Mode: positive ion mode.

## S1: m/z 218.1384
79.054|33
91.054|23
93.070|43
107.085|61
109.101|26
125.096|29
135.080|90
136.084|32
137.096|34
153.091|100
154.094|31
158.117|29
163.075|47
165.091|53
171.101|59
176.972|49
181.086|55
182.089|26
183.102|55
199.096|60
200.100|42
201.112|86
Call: Ion formula C10H20NO4+; adduct and structure open. It comes off at 124 s.
Fragment ions: 201.112 C10H17O4+ (NH3 lost) | 183.102 C10H15O3+ (H2O + NH3 lost) | 171.101 C9H15O3+ (CH5NO lost) | 165.091 C10H13O2+ (2 H2O + NH3 lost) | 158.117 C8H16NO2+ (C2H4O2 lost) | 153.091 C9H13O2+ (CH7NO2 lost) | 137.096 C9H13O+ (CH7NO3 lost) | 135.080 C9H11O+ (CH9NO3 lost) | 125.096 C8H13O+ (C2H7NO3 lost) | 109.101 C8H13+ | 107.085 C8H11+ | 93.070 C7H9+ | 91.054 C7H7+ | 79.054 C6H7+

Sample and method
Source: Alternaria
MS platform: Q Exactive
Study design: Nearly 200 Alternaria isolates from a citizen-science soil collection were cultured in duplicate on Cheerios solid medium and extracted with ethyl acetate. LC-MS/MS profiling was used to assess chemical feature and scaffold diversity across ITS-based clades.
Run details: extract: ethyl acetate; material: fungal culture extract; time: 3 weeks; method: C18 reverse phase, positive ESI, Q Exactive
Data set: Chemical and Genetic Fungal Diversity
